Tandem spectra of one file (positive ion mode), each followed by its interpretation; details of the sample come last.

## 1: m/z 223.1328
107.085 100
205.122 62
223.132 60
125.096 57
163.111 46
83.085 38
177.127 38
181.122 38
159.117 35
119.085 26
Composition C13H19O3+; not identified further. Confidence 1.00. Observed at 342 s.
Fragment ions: 83.085 C6H11+; 107.085 C8H11+; 119.085 C9H11+; 125.096 C8H13O+; 163.111 C11H15O+; 177.127 C12H17O+; 181.122 C11H17O2+; 205.122 C13H17O2+; 223.132 C13H19O3+ (precursor)

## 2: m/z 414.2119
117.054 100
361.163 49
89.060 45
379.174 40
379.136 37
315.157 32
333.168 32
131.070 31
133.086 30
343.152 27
C20H32NO8+; most likely C20H28O8 as [M+NH4]+. No structure assigned. Confidence 0.91. Observed at 314 s.
Fragment ions: 89.060 C4H9O2+; 117.054 C5H9O3+; 131.070 C6H11O3+; 361.163 C20H25O6+; 379.174 C20H27O7+

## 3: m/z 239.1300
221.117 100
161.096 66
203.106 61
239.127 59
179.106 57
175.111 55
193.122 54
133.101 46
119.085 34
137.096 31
Composition C13H19O4+; not identified further. Confidence 0.92. Observed at 301 s.
Fragment ions: 119.085 C9H11+; 137.096 C9H13O+; 161.096 C11H13O+; 175.111 C12H15O+; 179.106 C11H15O2+; 193.122 C12H17O2+; 203.106 C13H15O2+; 221.117 C13H17O3+; 239.127 C13H19O4+ (precursor)

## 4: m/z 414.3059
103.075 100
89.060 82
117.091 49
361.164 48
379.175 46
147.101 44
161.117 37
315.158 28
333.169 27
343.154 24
C19H44NO8+; most likely C19H40O8 as [M+NH4]+. No structure assigned. Likely class: Organooxygen compounds. Confidence 0.93. Observed at 343 s.
Structure candidates for C19H40O8 [M+NH4]+, most likely first: OCCCOCCCOCCCOCCCOCCCOCCOCCO (in silico) (10%); not listed (90%)
Fragment ions: 89.060 C4H9O2+; 103.075 C5H11O2+; 117.091 C6H13O2+; 147.101 C7H15O3+; 161.117 C8H17O3+

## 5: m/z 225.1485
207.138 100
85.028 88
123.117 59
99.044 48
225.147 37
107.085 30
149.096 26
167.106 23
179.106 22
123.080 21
Composition C13H21O3+; not identified further. Confidence 1.00. Observed at 304 s.
Fragment ions: 85.028 C4H5O2+; 99.044 C5H7O2+; 107.085 C8H11+; 123.080 C8H11O+; 123.117 C9H15+; 149.096 C10H13O+; 167.106 C10H15O2+; 179.106 C11H15O2+; 207.138 C13H19O2+; 225.147 C13H21O3+ (precursor)

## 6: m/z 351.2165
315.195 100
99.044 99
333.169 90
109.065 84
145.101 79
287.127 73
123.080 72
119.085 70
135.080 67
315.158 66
Composition C20H31O5+; not identified further. Confidence 1.00. Observed at 320 s.
Fragment ions: 99.044 C5H7O2+; 109.065 C7H9O+; 119.085 C9H11+; 123.080 C8H11O+; 135.080 C9H11O+; 315.195 C20H27O3+

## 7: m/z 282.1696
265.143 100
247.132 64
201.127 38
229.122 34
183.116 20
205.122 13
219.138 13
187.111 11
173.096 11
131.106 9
C15H24NO4+; most likely C15H20O4 as [M+NH4]+. No structure assigned. Likely class: Prenol lipids. Confidence 0.98. Observed at 342 s.
Fragment ions: 131.106 C7H15O2+; 173.096 C12H13O+; 183.116 C14H15+; 187.111 C13H15O+; 201.127 C14H17O+; 205.122 C13H17O2+; 219.138 C14H19O2+; 229.122 C15H17O2+; 247.132 C15H19O3+; 265.143 C15H21O4+

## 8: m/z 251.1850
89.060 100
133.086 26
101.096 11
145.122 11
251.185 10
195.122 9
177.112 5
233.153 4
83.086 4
Formula C12H26O5, ion [M+H]+. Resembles Tetraethyleneglycol monobutyl ether (CCCCOCCOCCOCCOCCO) but not peak for peak; possibly an isomer. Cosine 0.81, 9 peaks. Observed at 337 s.
Fragment ions: 83.086 C6H11+; 89.060 C4H9O2+; 101.096 C6H13O+; 145.122 C8H17O2+; 177.112 C8H17O4+; 195.122 C8H19O5+; 251.185 C12H27O5+ (precursor)

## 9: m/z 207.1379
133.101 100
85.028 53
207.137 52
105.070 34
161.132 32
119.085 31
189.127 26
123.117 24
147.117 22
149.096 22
Composition C13H19O2+; not identified further. Confidence 0.99. Observed at 305 s.
Fragment ions: 85.028 C4H5O2+; 105.070 C8H9+; 119.085 C9H11+; 123.117 C9H15+; 147.117 C11H15+; 149.096 C10H13O+; 161.132 C12H17+; 189.127 C13H17O+; 207.137 C13H19O2+ (precursor)

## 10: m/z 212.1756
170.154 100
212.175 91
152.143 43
C11H22N3O+; most likely C11H21N3O as [M+H]+. No structure assigned. Confidence 0.82. Observed at 328 s.
Fragment ions: 152.143 C10H18N+; 170.154 C10H20NO+; 212.175 C11H22N3O+ (precursor)

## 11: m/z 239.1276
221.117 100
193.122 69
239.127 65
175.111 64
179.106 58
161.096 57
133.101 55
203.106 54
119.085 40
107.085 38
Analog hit: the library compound | CC(C(=O)O)=C1CCC2(C)CCC(=O)C(C)C2C1=O | [M+H]+ | delta -26.0157 | -C2H2. That gives C13H18O4 ([M+H]+). The scaffold is a hypothesis. Observed at 313 s.
Fragment ions: 107.085 C8H11+; 119.085 C9H11+; 161.096 C11H13O+; 175.111 C12H15O+; 179.106 C11H15O2+; 193.122 C12H17O2+; 203.106 C13H15O2+; 221.117 C13H17O3+; 239.127 C13H19O4+ (precursor)

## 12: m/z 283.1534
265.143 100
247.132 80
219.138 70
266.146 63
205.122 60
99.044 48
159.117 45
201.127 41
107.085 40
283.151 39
Composition C15H23O5+; not identified further. Confidence 1.00. Observed at 340 s.
Fragment ions: 99.044 C5H7O2+; 107.085 C8H11+; 201.127 C14H17O+; 205.122 C13H17O2+; 219.138 C14H19O2+; 247.132 C15H19O3+; 265.143 C15H21O4+; 283.151 C15H23O5+ (precursor)

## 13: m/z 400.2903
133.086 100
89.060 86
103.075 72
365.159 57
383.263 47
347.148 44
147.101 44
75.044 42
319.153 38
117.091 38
C18H42NO8+; most likely C18H38O8 as [M+NH4]+. No structure assigned. Likely class: Organooxygen compounds. Confidence 0.93. Observed at 307 s.
Fragment ions: 75.044 C3H7O2+; 89.060 C4H9O2+; 103.075 C5H11O2+; 117.091 C6H13O2+; 147.101 C7H15O3+; 383.263 C18H39O8+

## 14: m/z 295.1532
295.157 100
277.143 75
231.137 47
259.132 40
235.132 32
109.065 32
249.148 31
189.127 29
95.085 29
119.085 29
No confident match or formula. Observed at 354 s.

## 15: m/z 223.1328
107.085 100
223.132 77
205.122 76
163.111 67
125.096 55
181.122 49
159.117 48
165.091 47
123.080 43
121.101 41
Composition C13H19O3+; not identified further. Confidence 1.00. Observed at 321 s.
Fragment ions: 107.085 C8H11+; 123.080 C8H11O+; 125.096 C8H13O+; 163.111 C11H15O+; 165.091 C10H13O2+; 181.122 C11H17O2+; 205.122 C13H17O2+; 223.132 C13H19O3+ (precursor)

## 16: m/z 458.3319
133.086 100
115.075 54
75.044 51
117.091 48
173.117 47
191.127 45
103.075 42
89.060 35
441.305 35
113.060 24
C21H48NO9+; most likely C21H44O9 as [M+NH4]+. No structure assigned. Confidence 0.96. Observed at 347 s.
Structure candidates for C21H44O9 [M+NH4]+, most likely first: CC(CO)OCC(C)OCC(C)OCC(C)OCC(C)OCCOCCOCCO (in silico) (4%); CC(CO)OCC(C)OCC(C)OCC(C)OCC(C)OCC(C)OCC(O)CO (3%); OCCCOCCCOCCCOCCCOCCCOCCCOCC(O)CO (in silico) (3%); not listed (90%)
Fragment ions: 75.044 C3H7O2+; 89.060 C4H9O2+; 103.075 C5H11O2+; 113.060 C6H9O2+; 115.075 C6H11O2+; 117.091 C6H13O2+; 173.117 C9H17O3+; 191.127 C9H19O4+; 441.305 C21H45O9+

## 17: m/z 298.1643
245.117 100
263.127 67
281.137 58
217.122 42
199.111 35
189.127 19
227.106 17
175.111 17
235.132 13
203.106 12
C15H24NO5+; most likely C15H20O5 as [M+NH4]+. No structure assigned. Likely class: Prenol lipids. Confidence 0.99. Observed at 308 s.
Fragment ions: 175.111 C12H15O+; 189.127 C13H17O+; 199.111 C14H15O+; 203.106 C13H15O2+; 217.122 C14H17O2+; 227.106 C15H15O2+; 235.132 C14H19O3+; 245.117 C15H17O3+; 263.127 C15H19O4+; 281.137 C15H21O5+

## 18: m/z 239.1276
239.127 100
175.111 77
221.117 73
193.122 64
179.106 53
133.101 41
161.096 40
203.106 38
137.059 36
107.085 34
Level 3: related to the [M+H]+ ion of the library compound, CC(C(=O)O)=C1CCC2(C)CCC(=O)C(C)C2C1=O, with -C2H2 (-26.0157 Da). That gives C13H18O4 ([M+H]+). The scaffold is a hypothesis. Observed at 322 s.
Fragment ions: 107.085 C8H11+; 161.096 C11H13O+; 175.111 C12H15O+; 179.106 C11H15O2+; 193.122 C12H17O2+; 203.106 C13H15O2+; 221.117 C13H17O3+; 239.127 C13H19O4+ (precursor)

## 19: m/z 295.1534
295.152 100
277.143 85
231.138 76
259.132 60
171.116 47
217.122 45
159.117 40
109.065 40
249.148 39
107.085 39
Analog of Burrodin (C=C1C(=O)OC2CC(C)C3C(O)CC(=O)C3(C)CC12); mass difference +30.0106, +CH2O. Ion C16H23O5+, neutral C16H22O5. Treat the relationship as a lead only. Observed at 344 s.
Fragment ions: 107.085 C8H11+; 109.065 C7H9O+; 217.122 C14H17O2+; 231.138 C15H19O2+; 249.148 C15H21O3+; 259.132 C16H19O3+; 277.143 C16H21O4+; 295.152 C16H23O5+ (precursor)

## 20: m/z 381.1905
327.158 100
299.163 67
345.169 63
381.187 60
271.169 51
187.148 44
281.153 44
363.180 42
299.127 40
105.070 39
Not annotated. Observed at 344 s.

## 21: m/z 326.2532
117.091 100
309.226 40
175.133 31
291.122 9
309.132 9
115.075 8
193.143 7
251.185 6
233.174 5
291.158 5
C15H36NO6+; most likely C15H32O6 as [M+NH4]+. No structure assigned. Likely class: Organooxygen compounds. Confidence 1.00. Observed at 317 s.
Fragment ions: 115.075 C6H11O2+; 117.091 C6H13O2+; 175.133 C9H19O3+; 193.143 C9H21O4+; 233.174 C12H25O4+; 251.185 C12H27O5+; 309.226 C15H33O6+

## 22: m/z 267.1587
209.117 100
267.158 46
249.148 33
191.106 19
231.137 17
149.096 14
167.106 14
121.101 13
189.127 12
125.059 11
Composition C15H23O4+; not identified further. Confidence 1.00. Observed at 310 s.
Fragment ions: 125.059 C7H9O2+; 149.096 C10H13O+; 167.106 C10H15O2+; 189.127 C13H17O+; 191.106 C12H15O2+; 209.117 C12H17O3+; 231.137 C15H19O2+; 249.148 C15H21O3+; 267.158 C15H23O4+ (precursor)

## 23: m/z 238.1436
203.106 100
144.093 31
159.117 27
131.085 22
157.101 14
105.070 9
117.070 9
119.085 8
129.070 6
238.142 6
C13H20NO3+; most likely C13H16O3 as [M+NH4]+. No structure assigned. Confidence 0.98. Observed at 349 s.
Fragment ions: 105.070 C8H9+; 117.070 C9H9+; 119.085 C9H11+; 129.070 C10H9+; 131.085 C10H11+; 144.093 C11H12+•; 157.101 C12H13+; 203.106 C13H15O2+; 238.142 C13H20NO3+ (precursor)

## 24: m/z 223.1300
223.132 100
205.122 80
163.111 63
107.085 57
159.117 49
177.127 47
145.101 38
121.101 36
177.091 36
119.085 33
Composition C13H19O3+; not identified further. Confidence 0.92. Observed at 307 s.
Fragment ions: 107.085 C8H11+; 119.085 C9H11+; 163.111 C11H15O+; 177.091 C11H13O2+; 177.127 C12H17O+; 205.122 C13H17O2+; 223.132 C13H19O3+ (precursor)

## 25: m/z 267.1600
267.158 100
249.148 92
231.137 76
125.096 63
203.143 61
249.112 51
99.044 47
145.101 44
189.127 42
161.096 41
Composition C15H23O4+; not identified further. Likely class: Prenol lipids. Confidence 1.00. Observed at 336 s.
Fragment ions: 99.044 C5H7O2+; 125.096 C8H13O+; 161.096 C11H13O+; 189.127 C13H17O+; 203.143 C14H19O+; 231.137 C15H19O2+; 249.148 C15H21O3+; 267.158 C15H23O4+ (precursor)

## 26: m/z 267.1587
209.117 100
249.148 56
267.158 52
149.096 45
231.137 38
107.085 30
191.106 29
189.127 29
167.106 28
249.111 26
Composition C15H23O4+; not identified further. Confidence 1.00. Observed at 304 s.
Fragment ions: 107.085 C8H11+; 149.096 C10H13O+; 167.106 C10H15O2+; 189.127 C13H17O+; 191.106 C12H15O2+; 209.117 C12H17O3+; 231.137 C15H19O2+; 249.148 C15H21O3+; 267.158 C15H23O4+ (precursor)

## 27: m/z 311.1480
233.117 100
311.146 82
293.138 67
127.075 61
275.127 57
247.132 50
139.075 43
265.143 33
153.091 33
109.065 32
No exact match. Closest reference: Verrucarol, CC1=CC2OC3CC(O)C(C)(C2(CO)CC1)C31CO1 ([M+H]+ 267.1591), shifted by +43.9898 (+CO2). Ion C16H23O6+, neutral C16H22O6. The formula is firmer than the structure. Observed at 302 s.
Fragment ions: 109.065 C7H9O+; 127.075 C7H11O2+; 139.075 C8H11O2+; 153.091 C9H13O2+; 233.117 C14H17O3+; 247.132 C15H19O3+; 275.127 C16H19O4+; 293.138 C16H21O5+; 311.146 C16H23O6+ (precursor)

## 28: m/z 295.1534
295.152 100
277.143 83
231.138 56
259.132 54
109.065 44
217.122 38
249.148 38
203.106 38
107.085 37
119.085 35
No annotation. Observed at 326 s.

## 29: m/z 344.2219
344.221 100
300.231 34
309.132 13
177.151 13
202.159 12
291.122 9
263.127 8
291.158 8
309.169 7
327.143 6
Composition C21H30NO3+; not identified further. Confidence 0.94. Observed at 303 s.
Fragment ions: 177.151 C12H19N+•; 202.159 C14H20N+; 300.231 C20H30NO+; 344.221 C21H30NO3+ (precursor)

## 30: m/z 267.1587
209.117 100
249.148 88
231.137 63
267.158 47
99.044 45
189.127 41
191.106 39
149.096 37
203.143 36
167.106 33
Composition C15H23O4+; not identified further. Confidence 1.00. Observed at 315 s.
Fragment ions: 99.044 C5H7O2+; 149.096 C10H13O+; 167.106 C10H15O2+; 189.127 C13H17O+; 191.106 C12H15O2+; 203.143 C14H19O+; 209.117 C12H17O3+; 231.137 C15H19O2+; 249.148 C15H21O3+; 267.158 C15H23O4+ (precursor)

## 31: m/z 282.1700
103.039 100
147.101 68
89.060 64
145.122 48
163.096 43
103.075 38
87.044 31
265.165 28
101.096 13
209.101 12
C15H24NO4+; most likely C15H20O4 as [M+NH4]+. No structure assigned. Confidence 0.97. Observed at 349 s.
Fragment ions: 87.044 C4H7O2+; 101.096 C6H13O+; 103.039 C4H7O3+; 103.075 C5H11O2+; 145.122 C8H17O2+; 147.101 C7H15O3+; 163.096 C7H15O4+

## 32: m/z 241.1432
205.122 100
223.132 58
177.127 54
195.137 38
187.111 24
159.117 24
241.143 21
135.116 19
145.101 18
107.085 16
Composition C13H21O4+; not identified further. Confidence 1.00. Observed at 353 s.
Fragment ions: 107.085 C8H11+; 135.116 C10H15+; 177.127 C12H17O+; 187.111 C13H15O+; 195.137 C12H19O2+; 205.122 C13H17O2+; 223.132 C13H19O3+; 241.143 C13H21O4+ (precursor)

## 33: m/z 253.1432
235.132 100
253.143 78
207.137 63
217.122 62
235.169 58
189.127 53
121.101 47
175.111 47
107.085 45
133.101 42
Composition C14H21O4+; not identified further. Confidence 1.00. Observed at 346 s.
Fragment ions: 107.085 C8H11+; 175.111 C12H15O+; 189.127 C13H17O+; 207.137 C13H19O2+; 217.122 C14H17O2+; 235.132 C14H19O3+; 253.143 C14H21O4+ (precursor)

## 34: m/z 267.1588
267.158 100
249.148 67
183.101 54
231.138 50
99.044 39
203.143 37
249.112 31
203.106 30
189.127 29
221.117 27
Composition C15H23O4+; not identified further. Confidence 1.00. Observed at 327 s.
Fragment ions: 99.044 C5H7O2+; 183.101 C10H15O3+; 189.127 C13H17O+; 203.106 C13H15O2+; 203.143 C14H19O+; 221.117 C13H17O3+; 231.138 C15H19O2+; 249.148 C15H21O3+; 267.158 C15H23O4+ (precursor)

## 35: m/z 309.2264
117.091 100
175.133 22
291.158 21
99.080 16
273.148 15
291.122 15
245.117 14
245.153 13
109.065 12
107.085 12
C15H33O6+; most likely C15H32O6 as [M+H]+. No structure assigned. Confidence 0.98. Observed at 334 s.
Fragment ions: 99.080 C6H11O+; 107.085 C8H11+; 109.065 C7H9O+; 117.091 C6H13O2+; 175.133 C9H19O3+

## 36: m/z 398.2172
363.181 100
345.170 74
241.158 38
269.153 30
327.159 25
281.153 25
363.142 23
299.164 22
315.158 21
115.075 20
C20H32NO7+; most likely C20H28O7 as [M+NH4]+. No structure assigned. Confidence 0.99. Observed at 348 s.
Fragment ions: 115.075 C6H11O2+; 241.158 C17H21O+; 269.153 C18H21O2+; 281.153 C19H21O2+; 299.164 C19H23O3+; 315.158 C19H23O4+; 327.159 C20H23O4+; 345.170 C20H25O5+; 363.181 C20H27O6+

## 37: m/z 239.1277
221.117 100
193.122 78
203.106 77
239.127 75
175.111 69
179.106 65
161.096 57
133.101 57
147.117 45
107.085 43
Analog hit: artemisinin | CC1CCC2C(C)C(=O)OC3OC4(C)CCC1C32OO4 | [M+H-H2O]+ | delta -26.0157 | -C2H2. That gives C13H19O4+. The scaffold is a hypothesis. Observed at 340 s.
Fragment ions: 107.085 C8H11+; 147.117 C11H15+; 161.096 C11H13O+; 175.111 C12H15O+; 179.106 C11H15O2+; 193.122 C12H17O2+; 203.106 C13H15O2+; 221.117 C13H17O3+; 239.127 C13H19O4+ (precursor)

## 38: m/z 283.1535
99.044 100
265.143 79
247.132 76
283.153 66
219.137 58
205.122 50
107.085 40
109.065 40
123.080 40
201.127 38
Composition C15H23O5+; not identified further. Confidence 1.00. Observed at 305 s.
Fragment ions: 99.044 C5H7O2+; 107.085 C8H11+; 109.065 C7H9O+; 123.080 C8H11O+; 201.127 C14H17O+; 205.122 C13H17O2+; 219.137 C14H19O2+; 247.132 C15H19O3+; 265.143 C15H21O4+; 283.153 C15H23O5+ (precursor)
